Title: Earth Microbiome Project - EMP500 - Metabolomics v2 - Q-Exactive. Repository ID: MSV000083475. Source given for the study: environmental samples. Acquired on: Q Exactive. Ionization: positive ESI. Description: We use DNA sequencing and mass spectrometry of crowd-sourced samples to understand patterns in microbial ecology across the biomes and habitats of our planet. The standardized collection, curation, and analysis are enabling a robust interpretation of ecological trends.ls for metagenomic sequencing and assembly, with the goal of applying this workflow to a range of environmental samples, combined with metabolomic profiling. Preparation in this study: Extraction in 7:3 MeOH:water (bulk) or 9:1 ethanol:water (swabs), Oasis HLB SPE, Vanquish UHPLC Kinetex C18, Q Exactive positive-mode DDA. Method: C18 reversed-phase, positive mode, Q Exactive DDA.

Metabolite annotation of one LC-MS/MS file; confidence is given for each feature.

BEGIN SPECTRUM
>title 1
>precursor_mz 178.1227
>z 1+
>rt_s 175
[58.0655, 22] C3H8N+
[74.9379, 5]
[88.0216, 5]
[91.0542, 11] C7H7+
[119.0490, 58] C8H7O+
[142.0333, 11]
[146.0313, 15]
[155.0415, 13]
[164.0462, 22]
[172.9524, 7]
[178.1224, 100] precursor
END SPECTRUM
C11H16NO+; most likely C11H15NO as [M+H]+. No structure assigned. Estimated probability 0.94.

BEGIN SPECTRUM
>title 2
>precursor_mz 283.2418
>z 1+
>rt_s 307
[81.0699, 11] C6H9+
[95.0853, 14] C7H11+
[105.0698, 7] C8H9+
[107.0855, 6] C8H11+
[109.1008, 7] C8H13+
[121.1011, 9] C9H13+
[133.1008, 6] C10H13+
[135.1166, 9] C10H15+
[145.1008, 6] C11H13+
[147.1164, 11] C11H15+
[150.0552, 7]
[161.1326, 9] C12H17+
[173.1321, 9] C13H17+
[175.1479, 6] C13H19+
[187.1477, 8] C14H19+
[201.1633, 6] C15H21+
[206.0215, 9]
[283.2419, 100] precursor
END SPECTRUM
Composition C21H31+; not identified further. Estimated probability 0.95.
Possible structures for C21H34O2 [M+H-2H2O]+ (probability): C=CC1CCC2C3C(O)CC4CC(O)CCC4(C)C3CCC12C, p=0.15 | C=CC1CCC2C3CCC4CC(O)CCC4(C)C3CC(O)C12C, p=0.09 | something else, p=0.76

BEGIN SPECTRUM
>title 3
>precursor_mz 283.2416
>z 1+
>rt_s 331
[67.0546, 6] C5H7+
[81.0699, 9] C6H9+
[83.0856, 8] C6H11+
[95.0855, 7] C7H11+
[109.1012, 10] C8H13+
[123.1167, 6] C9H15+
[133.1009, 6] C10H13+
[135.1164, 7] C10H15+
[145.1016, 5] C11H13+
[147.1163, 14] C11H15+
[159.1166, 14] C12H15+
[173.1324, 18] C13H17+
[187.1480, 7] C14H19+
[199.1477, 6] C15H19+
[213.1631, 5] C16H21+
[227.1793, 6] C17H23+
[255.2127, 7]
[283.2429, 100] precursor
END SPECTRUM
Composition C21H31+; not identified further. Estimated probability 1.00.
Possible structures for C21H34O2 [M+H-2H2O]+ (probability): C=CC1CCC2C3C(O)CC4CC(O)CCC4(C)C3CCC12C, p=0.12 | CC1C=C2CC(O)CCC2(C)C2CCC3(C)C(CCC3(C)O)C12, p=0.04 | something else, p=0.84

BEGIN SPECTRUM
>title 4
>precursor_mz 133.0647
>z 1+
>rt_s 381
[79.0544, 15] C6H7+
[91.0542, 1]
[95.0490, 3] C6H7O+
[103.0542, 7] C8H7+
[105.0698, 66] C8H9+
[123.0803, 29]
[133.0647, 100] precursor
END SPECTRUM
Composition C9H9O+; not identified further. Likely class: Benzene and substituted derivatives. Estimated probability 1.00.

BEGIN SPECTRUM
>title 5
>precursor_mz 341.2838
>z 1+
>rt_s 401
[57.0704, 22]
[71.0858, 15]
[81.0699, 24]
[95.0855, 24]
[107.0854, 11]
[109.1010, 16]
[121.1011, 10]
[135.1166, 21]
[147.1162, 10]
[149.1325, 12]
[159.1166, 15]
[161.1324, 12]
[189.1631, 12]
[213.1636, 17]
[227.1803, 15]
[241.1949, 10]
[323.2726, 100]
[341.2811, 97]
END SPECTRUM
Unknown.

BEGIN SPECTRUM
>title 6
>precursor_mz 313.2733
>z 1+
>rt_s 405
[55.0546, 4] C4H7+
[57.0339, 19] C3H5O+
[57.0703, 52] C4H9+
[67.0545, 15] C5H7+
[69.0701, 9] C5H9+
[71.0857, 38] C5H11+
[81.0700, 18] C6H9+
[83.0855, 13] C6H11+
[85.1012, 27] C6H13+
[95.0855, 29] C7H11+
[97.1009, 8] C7H13+
[103.0754, 4] C5H11O2+
[109.1011, 15] C8H13+
[123.1167, 5] C9H15+
[227.9355, 8]
[257.2479, 6] C16H33O2+
[304.3008, 4]
[313.2734, 100] precursor
END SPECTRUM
Composition C19H37O3+; not identified further. Likely class: Glycerolipids. Estimated probability 1.00.

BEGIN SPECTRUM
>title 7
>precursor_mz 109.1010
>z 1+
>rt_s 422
[55.0547, 7] C4H7+
[65.0389, 3]
[67.0545, 100] C5H7+
[69.0702, 2]
[79.0544, 4]
[81.0700, 20] C6H9+
[86.0064, 5]
[87.0040, 15]
[107.0854, 3]
[109.1011, 56] precursor
END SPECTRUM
Composition C8H13+; not identified further. Estimated probability 1.00.

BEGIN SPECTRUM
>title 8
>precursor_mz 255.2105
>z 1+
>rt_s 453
[88.0900, 5]
[95.0858, 7] C7H11+
[107.0855, 12] C8H11+
[109.1011, 6] C8H13+
[116.8406, 5]
[131.0853, 7] C10H11+
[143.0853, 5] C11H11+
[145.1019, 7] C11H13+
[147.1167, 9] C11H15+
[157.1006, 6] C12H13+
[159.1166, 8] C12H15+
[161.1320, 9] C12H17+
[171.1172, 6] C13H15+
[173.1328, 14] C13H17+
[185.1325, 8] C14H17+
[199.1481, 17] C15H19+
[245.9587, 5]
[255.2102, 100] precursor
END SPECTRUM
Composition C19H27+; not identified further. Estimated probability 1.00.
Possible structures (probability): Androsterone, CC12CCC3C(CCC4CC(O)CCC43C)C1CCC2=O as [M+H-2H2O]+, p=0.20 | C=C(C)C=CC=C(C)C=CC1=C(C)CC(O)CC1(C)C as [M+H-H2O]+, p=0.09 | something else, p=0.71

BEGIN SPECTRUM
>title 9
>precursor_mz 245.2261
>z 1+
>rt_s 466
[67.0544, 11] C5H7+
[81.0699, 19] C6H9+
[91.0542, 12] C7H7+
[93.0698, 25] C7H9+
[95.0856, 21] C7H11+
[105.0699, 11] C8H9+
[107.0857, 21] C8H11+
[109.1011, 10] C8H13+
[119.0853, 13] C9H11+
[121.1012, 29] C9H13+
[133.1010, 24] C10H13+
[135.1166, 18] C10H15+
[147.1167, 23] C11H15+
[149.1325, 21] C11H17+
[161.1326, 20] C12H17+
[163.1482, 12] C12H19+
[175.1480, 13] C13H19+
[245.2263, 100] precursor
END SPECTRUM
Composition C18H29+; not identified further. Estimated probability 1.00.

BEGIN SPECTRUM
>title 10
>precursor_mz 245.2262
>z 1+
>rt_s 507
[57.0703, 12] C4H9+
[67.0545, 14] C5H7+
[81.0700, 15] C6H9+
[91.0541, 34] C7H7+
[93.0698, 18] C7H9+
[95.0853, 25] C7H11+
[105.0696, 21] C8H9+
[107.0854, 12] C8H11+
[109.1011, 16] C8H13+
[119.0855, 39] C9H11+
[121.1012, 15] C9H13+
[133.1011, 55] C10H13+
[147.1165, 41] C11H15+
[149.1324, 13] C11H17+
[161.1324, 21] C12H17+
[163.1480, 13] C12H19+
[175.1478, 13] C13H19+
[245.2263, 100] precursor
END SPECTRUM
Composition C18H29+; not identified further. Estimated probability 1.00.

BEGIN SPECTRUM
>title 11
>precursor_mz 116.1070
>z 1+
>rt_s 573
[74.0602, 8] C3H8NO+
[74.0966, 96] C4H12N+
[116.1070, 100] precursor
END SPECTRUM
Composition C6H14NO+; not identified further. Likely class: Carboxylic acids and derivatives. Estimated probability 1.00.

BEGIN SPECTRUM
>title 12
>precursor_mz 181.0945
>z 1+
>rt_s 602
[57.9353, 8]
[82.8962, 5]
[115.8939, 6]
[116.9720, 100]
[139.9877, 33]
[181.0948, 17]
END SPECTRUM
Unknown.
